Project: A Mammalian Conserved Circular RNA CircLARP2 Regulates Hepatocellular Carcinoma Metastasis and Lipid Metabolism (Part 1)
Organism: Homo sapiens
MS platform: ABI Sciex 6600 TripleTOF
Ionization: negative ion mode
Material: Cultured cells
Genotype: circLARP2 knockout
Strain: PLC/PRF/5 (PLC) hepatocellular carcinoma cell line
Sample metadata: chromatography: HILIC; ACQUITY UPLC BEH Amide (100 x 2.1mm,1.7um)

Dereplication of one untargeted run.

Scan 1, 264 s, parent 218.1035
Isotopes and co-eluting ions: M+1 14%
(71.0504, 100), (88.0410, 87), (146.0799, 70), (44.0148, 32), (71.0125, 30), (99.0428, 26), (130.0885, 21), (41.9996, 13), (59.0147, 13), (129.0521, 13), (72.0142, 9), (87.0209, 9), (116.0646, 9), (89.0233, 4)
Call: Level 2: pantothenic acid | C9H17NO5 | [M-H]- | O=C(O)CCNC(=O)C(O)C(C)(C)CO. (Organic oxygen compounds > Organooxygen compounds).
Fragment ions: 44.0148: CH2NO- | 59.0147: C2H3O2- acetate or sugar cross-ring ion | 71.0504: C4H7O- from *C(C)(C)CO | 88.0410: C3H6NO2-

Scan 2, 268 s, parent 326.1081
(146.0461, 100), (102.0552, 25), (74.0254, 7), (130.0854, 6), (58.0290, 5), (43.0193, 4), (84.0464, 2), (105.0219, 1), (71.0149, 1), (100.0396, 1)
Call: The ion is C11H20NO10-. Another ion of the same compound would help confirm this.
Fragment ions: 43.0193: C2H3O- | 58.0290: C2H4NO- | 74.0254: C2H4NO2- | 102.0552: C4H8NO2- | 146.0461: C5H8NO4-

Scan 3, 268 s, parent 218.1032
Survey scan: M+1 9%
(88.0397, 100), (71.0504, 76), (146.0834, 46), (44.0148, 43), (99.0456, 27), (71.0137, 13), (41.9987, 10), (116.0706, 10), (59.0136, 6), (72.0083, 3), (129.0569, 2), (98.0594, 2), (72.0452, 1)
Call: C9H17NO5, seen as [M-H]-. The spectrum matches pantothenic acid, CC(C)(CO)C(O)C(=O)NCCC(=O)O (MSI level 2). (Organic oxygen compounds > Organooxygen compounds).
Fragment ions: 41.9987: CNO- cyanate | 44.0148: CH2NO- | 59.0136: C2H3O2- acetate or sugar cross-ring ion | 71.0137: C3H3O2- | 71.0504: C4H7O- from *C(C)(C)CO | 72.0083: C2H2NO2- | 72.0452: C3H6NO- | 88.0397: C3H6NO2- | 99.0456: C5H7O2- | 116.0706: C5H10NO2-

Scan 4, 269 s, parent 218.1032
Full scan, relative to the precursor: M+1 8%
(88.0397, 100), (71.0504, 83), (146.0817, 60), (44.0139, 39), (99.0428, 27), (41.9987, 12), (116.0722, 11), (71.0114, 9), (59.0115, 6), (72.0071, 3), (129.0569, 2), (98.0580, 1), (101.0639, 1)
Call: Putatively pantothenic acid (C9H17NO5, [M-H]-): C(O)C(C)(C)C(O)C(=O)NCCC(=O)O. Compound class: Organooxygen compounds.
Fragment ions: 41.9987: CNO- cyanate | 44.0139: CH2NO- | 71.0504: C4H7O- from *C(C)(C)CO | 88.0397: C3H6NO2- | 116.0722: C5H10NO2- | 146.0817: C6H12NO3- from *NC(=O)C(O)C(C)(C)CO

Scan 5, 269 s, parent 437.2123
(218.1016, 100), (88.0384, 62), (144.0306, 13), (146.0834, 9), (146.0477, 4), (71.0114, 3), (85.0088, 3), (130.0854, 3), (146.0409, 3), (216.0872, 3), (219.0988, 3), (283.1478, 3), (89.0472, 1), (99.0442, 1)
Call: The ion is C18H33N2O10-. Class: Organooxygen compounds.
Fragment ions: 144.0306: C5H6NO4- | 218.1016: C9H16NO5-

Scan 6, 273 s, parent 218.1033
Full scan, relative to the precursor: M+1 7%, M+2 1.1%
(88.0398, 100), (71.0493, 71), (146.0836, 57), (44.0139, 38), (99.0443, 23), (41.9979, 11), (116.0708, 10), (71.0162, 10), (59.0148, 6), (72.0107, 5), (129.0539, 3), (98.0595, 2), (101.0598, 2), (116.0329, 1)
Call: Neutral formula C9H17NO5 ([M-H]-); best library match pantothenic acid, SMILES CC(C)(CO)C(O)C(=O)NCCC(=O)O. Belongs to Organic oxygen compounds / Organooxygen compounds.
Fragment ions: 41.9979: CNO- cyanate | 44.0139: CH2NO- | 59.0148: C2H3O2- acetate or sugar cross-ring ion | 71.0493: C4H7O- from *C(C)(C)CO | 88.0398: C3H6NO2- | 99.0443: C5H7O2- | 116.0708: C5H10NO2-

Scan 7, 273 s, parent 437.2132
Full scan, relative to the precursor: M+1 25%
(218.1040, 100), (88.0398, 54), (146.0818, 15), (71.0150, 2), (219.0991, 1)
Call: The ion is C18H33N2O10-. Class: Organooxygen compounds.
Fragment ions: 88.0398: C3H6NO2- | 146.0818: C6H12NO3- | 218.1040: C9H16NO5-

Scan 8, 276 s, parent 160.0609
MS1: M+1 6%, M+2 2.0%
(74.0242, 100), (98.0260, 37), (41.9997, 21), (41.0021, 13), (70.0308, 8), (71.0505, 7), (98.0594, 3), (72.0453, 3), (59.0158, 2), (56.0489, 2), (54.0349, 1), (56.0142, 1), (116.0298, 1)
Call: C6H11NO4, [M-H]-, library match (level 2). SMILES CC(=O)NC(C(=O)O)C(C)O.
Fragment ions: 41.0021: C2HO- | 54.0349: C3H4N- | 56.0142: C2H2NO- | 70.0308: C3H4NO- loss of C3H6O3 | 71.0505: C4H7O- loss of C2H3NO3 | 72.0453: C3H6NO- loss of C3H4O3 | 74.0242: C2H4NO2- glycinate

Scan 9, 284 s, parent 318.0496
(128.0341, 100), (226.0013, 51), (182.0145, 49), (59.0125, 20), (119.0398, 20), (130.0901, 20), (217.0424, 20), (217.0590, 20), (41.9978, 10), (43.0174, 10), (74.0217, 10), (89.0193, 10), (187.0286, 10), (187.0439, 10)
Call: Formula only (level 4): C15H11F2N3OS, [M-H]-.
Fragment ions: 41.9978: CNO- | 217.0424: C11H9N2OS- | 217.0590: C12H7F2N2-

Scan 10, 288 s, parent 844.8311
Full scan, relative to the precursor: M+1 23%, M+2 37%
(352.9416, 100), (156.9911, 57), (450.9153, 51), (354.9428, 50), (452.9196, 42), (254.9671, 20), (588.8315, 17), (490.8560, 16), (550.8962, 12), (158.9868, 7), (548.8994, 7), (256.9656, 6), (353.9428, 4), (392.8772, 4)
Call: No confident match or formula.

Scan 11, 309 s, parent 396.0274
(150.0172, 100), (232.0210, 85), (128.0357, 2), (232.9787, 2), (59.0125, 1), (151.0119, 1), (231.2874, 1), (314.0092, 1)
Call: The ion is best explained as C16H9F3N3O4S-.
Fragment ions: 150.0172: C5H3F3NO-

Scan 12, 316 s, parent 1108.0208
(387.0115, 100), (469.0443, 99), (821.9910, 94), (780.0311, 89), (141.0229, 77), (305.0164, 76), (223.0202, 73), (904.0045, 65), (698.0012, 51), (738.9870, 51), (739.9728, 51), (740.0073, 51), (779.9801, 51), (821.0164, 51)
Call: Unassigned.

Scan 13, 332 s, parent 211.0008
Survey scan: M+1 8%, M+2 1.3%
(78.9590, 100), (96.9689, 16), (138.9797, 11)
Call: Ion C5H8O7P-, likely [M-H]- of C5H9O7P; structure open.
Fragment ions: 78.9590: O3P- | 96.9689: H2O4P- | 138.9797: C2H4O5P- loss of C3H4O2

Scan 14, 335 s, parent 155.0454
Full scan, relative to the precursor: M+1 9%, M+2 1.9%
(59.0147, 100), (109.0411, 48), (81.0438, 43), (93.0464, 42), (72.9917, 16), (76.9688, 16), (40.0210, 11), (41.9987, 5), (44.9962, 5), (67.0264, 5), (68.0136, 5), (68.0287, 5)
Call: The ion is C6H7N2O3-. Class: Azoles.
Fragment ions: 41.9987: CNO- | 59.0147: C2H3O2- loss of C4H4N2O | 68.0136: C3H2NO- loss of C3H5NO2 | 93.0464: C5H5N2- loss of CH2O3 | 109.0411: C5H5N2O- loss of CH2O2

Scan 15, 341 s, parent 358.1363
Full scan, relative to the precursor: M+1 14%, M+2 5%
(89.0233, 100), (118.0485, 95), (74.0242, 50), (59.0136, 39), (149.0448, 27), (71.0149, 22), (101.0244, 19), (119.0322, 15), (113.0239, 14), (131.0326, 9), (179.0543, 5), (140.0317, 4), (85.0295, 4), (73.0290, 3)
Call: The ion is C12H24NO11-.
Fragment ions: 59.0136: C2H3O2- | 74.0242: C2H4NO2- | 89.0233: C3H5O3- | 101.0244: C4H5O3- | 113.0239: C5H5O3- | 149.0448: C5H9O5-

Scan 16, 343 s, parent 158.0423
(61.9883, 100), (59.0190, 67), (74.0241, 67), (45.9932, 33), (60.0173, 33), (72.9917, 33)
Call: Not annotated.

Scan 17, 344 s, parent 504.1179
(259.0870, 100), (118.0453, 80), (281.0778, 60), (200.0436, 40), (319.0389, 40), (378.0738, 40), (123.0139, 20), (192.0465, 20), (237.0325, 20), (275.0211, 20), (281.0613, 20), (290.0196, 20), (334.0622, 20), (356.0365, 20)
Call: No confident match or formula.

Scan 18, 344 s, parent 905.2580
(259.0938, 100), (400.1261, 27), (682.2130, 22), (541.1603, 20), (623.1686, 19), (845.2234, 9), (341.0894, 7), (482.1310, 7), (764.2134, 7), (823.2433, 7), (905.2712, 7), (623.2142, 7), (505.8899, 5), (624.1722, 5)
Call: Unknown.

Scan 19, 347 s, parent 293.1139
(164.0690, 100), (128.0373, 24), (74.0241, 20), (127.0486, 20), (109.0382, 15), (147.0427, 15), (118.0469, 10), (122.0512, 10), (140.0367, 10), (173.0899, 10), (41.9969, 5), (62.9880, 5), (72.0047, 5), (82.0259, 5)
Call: The ion is C14H17N2O5-. Class: Carboxylic acids and derivatives.
Fragment ions: 74.0241: C2H4NO2-

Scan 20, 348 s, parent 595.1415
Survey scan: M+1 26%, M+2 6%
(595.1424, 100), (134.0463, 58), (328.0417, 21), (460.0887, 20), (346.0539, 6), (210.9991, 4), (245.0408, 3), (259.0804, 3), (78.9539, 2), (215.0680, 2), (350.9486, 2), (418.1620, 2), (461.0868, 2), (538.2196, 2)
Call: The ion is C20H24N10O10P-. Class: Purine nucleotides.

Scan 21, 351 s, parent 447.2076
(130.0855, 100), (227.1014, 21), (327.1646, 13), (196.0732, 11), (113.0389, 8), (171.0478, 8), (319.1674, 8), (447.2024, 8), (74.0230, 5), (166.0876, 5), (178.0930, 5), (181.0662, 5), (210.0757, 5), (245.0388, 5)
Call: Ion C18H31N4O9-, likely [M-H]- of C18H32N4O9; structure open.
Fragment ions: 113.0389: C9H5- | 166.0876: C9H12NO2- | 181.0662: C13H9O- | 196.0732: C8H10N3O3- | 319.1674: C17H23N2O4-
Ranked candidates for C18H32N4O9 [M-H]-: CC(=O)NC1C(NC(=O)CC(N)C(=O)NC(CC(C)C)C(=O)O)OC(CO)C(O)C1O (in silico) (0.09) | CCC(C)C(NC(=O)C(N)CC(=O)NC1OC(CO)C(O)C(O)C1NC(C)=O)C(=O)O (in silico) (0.04) | not listed (0.87)

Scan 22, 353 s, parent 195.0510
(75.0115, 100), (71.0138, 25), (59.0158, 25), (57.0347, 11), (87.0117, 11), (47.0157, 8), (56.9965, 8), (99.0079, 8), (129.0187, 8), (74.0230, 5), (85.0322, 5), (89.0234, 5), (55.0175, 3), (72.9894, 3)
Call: Level 3: C6H12O7 | [M-H]- | Gluconic acid or isomer | O=C(O)C(O)C(O)C(O)C(O)CO. (Organooxygen compounds).
Fragment ions: 57.0347: C3H5O- | 71.0138: C3H3O2- | 89.0234: C3H5O3- | 99.0079: C4H3O3- loss of C2H8O4 | 129.0187: C5H5O4- loss of CH6O3

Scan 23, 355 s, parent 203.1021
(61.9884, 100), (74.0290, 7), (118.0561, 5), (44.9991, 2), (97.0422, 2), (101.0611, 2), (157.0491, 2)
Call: The ion is C8H15N2O4-. Class: Carboxylic acids and derivatives.

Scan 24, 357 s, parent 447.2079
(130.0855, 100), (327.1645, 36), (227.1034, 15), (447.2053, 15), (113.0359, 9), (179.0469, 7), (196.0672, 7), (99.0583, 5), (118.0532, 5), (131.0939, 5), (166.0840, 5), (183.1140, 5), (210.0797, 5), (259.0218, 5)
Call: Ion C18H31N4O9-, likely [M-H]- of C18H32N4O9; structure open.
Fragment ions: 113.0359: C4H5N2O2- | 131.0939: C4H11N4O- | 166.0840: C4H12N3O4- | 179.0469: C8H7N2O3- | 183.1140: C9H15N2O2- | 227.1034: C10H15N2O4- | 259.0218: C8H7N2O8- | 447.2053: C18H31N4O9- precursor
Ranked candidates for C18H32N4O9 [M-H]-: CC(=O)NC1C(NC(=O)CC(N)C(=O)NC(CC(C)C)C(=O)O)OC(CO)C(O)C1O (in silico) (0.09) | CCC(C)C(NC(=O)C(N)CC(=O)NC1OC(CO)C(O)C(O)C1NC(C)=O)C(=O)O (in silico) (0.04) | not listed (0.87)

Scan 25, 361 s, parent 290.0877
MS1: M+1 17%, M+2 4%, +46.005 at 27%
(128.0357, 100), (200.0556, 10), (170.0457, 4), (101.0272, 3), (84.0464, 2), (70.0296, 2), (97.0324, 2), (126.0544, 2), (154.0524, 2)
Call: Ion C11H16NO8-, likely [M-H]- of C11H17NO8; structure open. Class: Carboxylic acids and derivatives.
Fragment ions: 128.0357: C5H6NO3- | 200.0556: C8H10NO5- loss of C3H6O3
Ranked candidates for C11H17NO8 [M-H]-: N-Fructosyl pyroglutamate, O=C(O)C1CCC(=O)N1CC1(O)OC(CO)C(O)C1O (0.30) | O=C(O)C1CCC(=O)N1CC1(O)OCC(O)C(O)C1O (0.17) | O=C(CN1C(=O)CCC1C(=O)O)C(O)C(O)C(O)CO (0.05) | not listed (0.48)

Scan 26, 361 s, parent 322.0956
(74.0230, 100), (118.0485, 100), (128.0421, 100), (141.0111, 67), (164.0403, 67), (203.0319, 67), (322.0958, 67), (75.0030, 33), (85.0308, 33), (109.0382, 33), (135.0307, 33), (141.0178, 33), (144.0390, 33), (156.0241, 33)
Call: No annotation.

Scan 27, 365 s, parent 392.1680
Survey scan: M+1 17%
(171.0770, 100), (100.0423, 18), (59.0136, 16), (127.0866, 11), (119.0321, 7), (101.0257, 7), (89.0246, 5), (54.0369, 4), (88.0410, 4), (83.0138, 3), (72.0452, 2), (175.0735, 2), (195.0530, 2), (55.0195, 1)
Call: Ion C15H26N3O9-, likely [M-H]- of C15H27N3O9; structure open. Class: Organooxygen compounds.
Fragment ions: 59.0136: C2H3O2- | 89.0246: C3H5O3- | 127.0866: C6H11N2O- | 171.0770: C7H11N2O3-
Ranked candidates for C15H27N3O9 [M-H]-: CC(=O)NC1C(OC(C)C(N)C(=O)NC(C)C(=O)O)OC(CO)C(O)C1O (in silico) (0.09) | CC(=O)NC1C(OC(C)C(NC(=O)C(C)N)C(=O)O)OC(CO)C(O)C1O (in silico) (0.05) | not listed (0.86)

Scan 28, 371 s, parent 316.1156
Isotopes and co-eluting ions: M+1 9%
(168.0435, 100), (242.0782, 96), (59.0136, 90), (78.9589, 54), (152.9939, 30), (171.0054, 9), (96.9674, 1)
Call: Glycero-3-phosphocholine, C[N+](C)(C)CCOP(=O)([O-])OCC(O)CO; C8H20NO6P, [M+CH3COO]-. No standard was run. Class: Glycerophospholipids.
Fragment ions: 59.0136: C2H3O2- | 78.9589: O3P- metaphosphate | 168.0435: C4H11NO4P- | 171.0054: C3H8O6P- | 242.0782: C7H17NO6P- from *[N+](C)(C)CCOP(=O)([O-])OCC(O)CO
Ranked candidates for C8H20NO6P [M+CH3COO]-: Glycero-3-phosphocholine, C[N+](C)(C)CCOP(=O)([O-])OCC(O)CO (0.99) | not listed (0.01)

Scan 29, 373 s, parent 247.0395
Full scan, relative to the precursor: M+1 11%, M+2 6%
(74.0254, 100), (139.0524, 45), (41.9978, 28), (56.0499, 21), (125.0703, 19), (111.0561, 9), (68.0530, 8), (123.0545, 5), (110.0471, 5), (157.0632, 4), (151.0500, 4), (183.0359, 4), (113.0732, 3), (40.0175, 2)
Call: Ion C8H11N2O5S-, likely [M-H]- of C8H12N2O5S; structure open. Class: Carboxylic acids and derivatives.
Fragment ions: 41.9978: CNO- | 56.0499: C3H6N- | 74.0254: C2H4NO2- | 111.0561: C5H7N2O- | 151.0500: C7H7N2O2- loss of CH4O3S

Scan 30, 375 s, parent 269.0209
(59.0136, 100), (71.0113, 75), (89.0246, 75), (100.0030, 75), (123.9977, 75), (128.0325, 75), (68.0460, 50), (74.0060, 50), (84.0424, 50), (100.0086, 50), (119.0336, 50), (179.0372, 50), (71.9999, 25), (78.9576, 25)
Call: Ion C8H10N2NaO5S-, likely [M+Na-2H]- of C8H12N2O5S; structure open. Class: Carboxylic acids and derivatives. Another ion of the same compound would help confirm this.
Fragment ions: 59.0136: C2H3O2- | 71.0113: CH4NaO2- | 74.0060: C2H4NS- | 84.0424: C2H7NNaO- | 89.0246: C3H5O3- | 100.0030: C3H2NO3- | 119.0336: C4H7O4- | 123.9977: C6H4OS-• | 128.0325: C3H7NNaO3-
